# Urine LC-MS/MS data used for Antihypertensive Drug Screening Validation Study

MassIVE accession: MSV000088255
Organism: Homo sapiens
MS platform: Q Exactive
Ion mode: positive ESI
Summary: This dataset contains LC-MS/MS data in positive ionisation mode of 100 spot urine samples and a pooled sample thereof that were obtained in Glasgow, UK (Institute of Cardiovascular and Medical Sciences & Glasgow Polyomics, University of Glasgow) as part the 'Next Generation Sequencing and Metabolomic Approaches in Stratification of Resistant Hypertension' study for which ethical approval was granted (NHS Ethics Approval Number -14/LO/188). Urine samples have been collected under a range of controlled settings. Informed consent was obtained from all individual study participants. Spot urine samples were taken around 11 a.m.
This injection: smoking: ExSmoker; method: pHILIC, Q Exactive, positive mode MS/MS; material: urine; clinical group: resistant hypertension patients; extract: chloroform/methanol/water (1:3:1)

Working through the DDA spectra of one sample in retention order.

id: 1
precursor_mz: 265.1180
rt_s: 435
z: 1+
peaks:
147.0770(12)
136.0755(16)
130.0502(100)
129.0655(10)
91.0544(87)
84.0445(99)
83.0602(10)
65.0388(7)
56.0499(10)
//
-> Losses: C5H7NO3 (pyroglutamic acid) to 136.0755. Characteristic ions: 91.0544 benzyl/tropylium. Level 2: Phenylacetylglutamine | C13H16N2O4 | [M+H]+ | c1ccc(CC(=O)NC(CCC(N)=O)C(=O)O)cc1

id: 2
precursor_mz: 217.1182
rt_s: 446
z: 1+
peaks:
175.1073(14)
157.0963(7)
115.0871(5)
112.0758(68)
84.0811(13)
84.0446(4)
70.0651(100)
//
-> Losses: C2H2O (ketene) to 175.1073. [M+H]+, C9H16N2O4, CC(=O)NCCCC(NC(C)=O)C(=O)O, 2,5-Bis(acetylamino)pentanoic acid [level 2]

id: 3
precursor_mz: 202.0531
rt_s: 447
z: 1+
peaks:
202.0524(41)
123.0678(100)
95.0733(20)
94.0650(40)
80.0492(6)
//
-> No annotation.

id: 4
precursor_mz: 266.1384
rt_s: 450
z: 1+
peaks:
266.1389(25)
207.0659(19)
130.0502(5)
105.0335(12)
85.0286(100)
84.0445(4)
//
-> [M]+ of Benzoyl-carnitine (C14H20NO4); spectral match. C[N+](C)(C)CC(CC(=O)O)OC(=O)c1ccccc1

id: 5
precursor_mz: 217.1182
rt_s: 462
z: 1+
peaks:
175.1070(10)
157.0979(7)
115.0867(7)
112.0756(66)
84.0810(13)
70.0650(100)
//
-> Neutral formula C9H16N2O4 ([M+H]+); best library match 2,5-Bis(acetylamino)pentanoic acid, SMILES CC(=O)NCCCC(NC(C)=O)C(=O)O.

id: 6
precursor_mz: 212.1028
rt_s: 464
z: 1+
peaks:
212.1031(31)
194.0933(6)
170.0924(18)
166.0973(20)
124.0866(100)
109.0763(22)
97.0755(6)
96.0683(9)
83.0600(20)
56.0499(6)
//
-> Formula C9H13N3O3, ion [M+H]+. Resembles N-Acetyl-3-methylhistidine (CC(=O)NC(Cc1cncn1C)C(=O)O) but not peak for peak; possibly an isomer.

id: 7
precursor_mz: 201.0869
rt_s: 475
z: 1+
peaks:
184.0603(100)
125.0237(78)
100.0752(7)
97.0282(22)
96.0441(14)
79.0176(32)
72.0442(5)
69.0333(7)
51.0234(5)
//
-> Unassigned.

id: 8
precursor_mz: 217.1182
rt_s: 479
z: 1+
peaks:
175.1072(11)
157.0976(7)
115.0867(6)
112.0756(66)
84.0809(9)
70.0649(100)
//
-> Peaks explained: 175.1072 C7H15N2O3+, 157.0976 C7H13N2O2+, 115.0867 C5H11N2O+, 112.0756 C6H10NO+, 84.0809 C5H10N+, 70.0649 C4H8N+. Level 2: 2,5-Bis(acetylamino)pentanoic acid | C9H16N2O4 | [M+H]+ | CC(=O)NCCCC(NC(C)=O)C(=O)O

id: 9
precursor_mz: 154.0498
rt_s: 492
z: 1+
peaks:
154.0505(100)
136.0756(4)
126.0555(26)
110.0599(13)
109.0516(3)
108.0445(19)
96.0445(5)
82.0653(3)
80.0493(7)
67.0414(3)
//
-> 1-Methyl-6-oxo-1,6-dihydropyridine-3-carboxylic acid, C7H7NO3, [M+H]+, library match (level 2). SMILES Cn1cc(C(=O)O)ccc1=O

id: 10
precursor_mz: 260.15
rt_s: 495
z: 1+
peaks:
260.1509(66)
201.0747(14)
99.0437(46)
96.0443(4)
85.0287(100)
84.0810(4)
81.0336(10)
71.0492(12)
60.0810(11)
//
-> [M+H]+ of CAR 5:1;O, C12H21NO5 (rule-based lipid annotation).

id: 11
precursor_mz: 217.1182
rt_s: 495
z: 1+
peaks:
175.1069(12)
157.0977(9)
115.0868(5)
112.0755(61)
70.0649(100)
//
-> Neutral formula C9H16N2O4 ([M+H]+); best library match 2,5-Bis(acetylamino)pentanoic acid, SMILES C(CCC(NC(C)=O)C(=O)O)NC(C)=O.

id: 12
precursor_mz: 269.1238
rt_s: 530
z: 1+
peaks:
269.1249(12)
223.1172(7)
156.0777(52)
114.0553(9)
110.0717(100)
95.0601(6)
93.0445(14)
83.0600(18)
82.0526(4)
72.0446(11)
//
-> N-Acetyl-L-carnosine, C11H16N4O4, [M+H]+, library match (level 2). SMILES CC(=O)NCCC(=O)NC(Cc1cnc[nH]1)C(=O)O

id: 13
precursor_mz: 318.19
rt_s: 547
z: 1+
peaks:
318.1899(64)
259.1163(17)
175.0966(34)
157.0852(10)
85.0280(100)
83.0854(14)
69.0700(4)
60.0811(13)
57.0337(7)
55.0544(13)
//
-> acylcarnitine; CAR 8:1;O2; C15H27NO6; [M+H]+.

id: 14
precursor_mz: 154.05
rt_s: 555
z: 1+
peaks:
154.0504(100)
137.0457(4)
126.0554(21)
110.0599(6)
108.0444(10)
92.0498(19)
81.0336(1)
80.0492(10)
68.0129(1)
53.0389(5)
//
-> Formula C7H7NO3, ion [M+H]+. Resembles 1-Methyl-6-oxo-1,6-dihydropyridine-3-carboxylic acid (c1cc(=O)n(C)cc1C(=O)O) but not peak for peak; possibly an isomer. The spectrum does not separate it from 3-amino-5-hydroxybenzoic acid (Nc1cc(O)cc(C(=O)O)c1).

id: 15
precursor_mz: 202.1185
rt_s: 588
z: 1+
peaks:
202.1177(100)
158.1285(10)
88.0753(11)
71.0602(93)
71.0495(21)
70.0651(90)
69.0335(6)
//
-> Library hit: 2-Oxo-5-(3,3-dimethylguanidine-1-yl)pentanoic acid; C8H15N3O3; [M+H]+; C(CCNC(=N)N(C)C)C(=O)C(=O)O.

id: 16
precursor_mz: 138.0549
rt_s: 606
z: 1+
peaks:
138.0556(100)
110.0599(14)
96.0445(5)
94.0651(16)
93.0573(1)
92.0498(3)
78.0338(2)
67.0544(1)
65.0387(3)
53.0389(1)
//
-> The precursor loses CO (carbon monoxide) to 110.0599, CO2 (carbon dioxide) to 94.0651. Neutral formula C7H7NO2 ([M+H]+); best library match Trigonelline, SMILES C[n+]1cccc(C(=O)[O-])c1.

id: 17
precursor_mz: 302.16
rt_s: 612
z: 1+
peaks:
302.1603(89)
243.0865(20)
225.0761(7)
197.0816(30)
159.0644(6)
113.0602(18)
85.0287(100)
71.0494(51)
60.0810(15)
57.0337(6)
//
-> Fragments: 243.0865 C11H15O6+, 197.0816 C10H13O4+, 113.0602 C6H9O2+, 85.0287 C4H5O2+, 71.0494 C4H7O+, 60.0810 C3H10N+. acylcarnitine; CAR 7:2;O2; C14H23NO6; [M+H]+.

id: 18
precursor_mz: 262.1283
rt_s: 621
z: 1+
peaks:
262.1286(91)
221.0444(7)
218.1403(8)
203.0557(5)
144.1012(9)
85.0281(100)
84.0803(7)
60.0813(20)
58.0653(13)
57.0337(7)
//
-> Assigned ions: 85.0281 C4H5O2+, 60.0813 C3H10N+, 58.0653 C3H8N+. acylcarnitine; CAR 4:1;O2; C11H19NO6; [M+H]+.

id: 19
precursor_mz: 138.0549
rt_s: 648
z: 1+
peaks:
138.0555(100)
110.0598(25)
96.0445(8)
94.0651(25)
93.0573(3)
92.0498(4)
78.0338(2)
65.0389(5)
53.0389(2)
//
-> Losses: CO (carbon monoxide) to 110.0598, CO2 (carbon dioxide) to 94.0651. [M+H]+, C7H7NO2, C(=O)([O-])c1ccc[n+](C)c1, Trigonelline [level 2]

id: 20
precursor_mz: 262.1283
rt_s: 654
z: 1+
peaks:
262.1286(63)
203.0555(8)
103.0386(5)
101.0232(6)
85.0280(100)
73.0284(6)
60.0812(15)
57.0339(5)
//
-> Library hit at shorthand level: CAR 4:1;O2 | C11H19NO6 | [M+H]+.
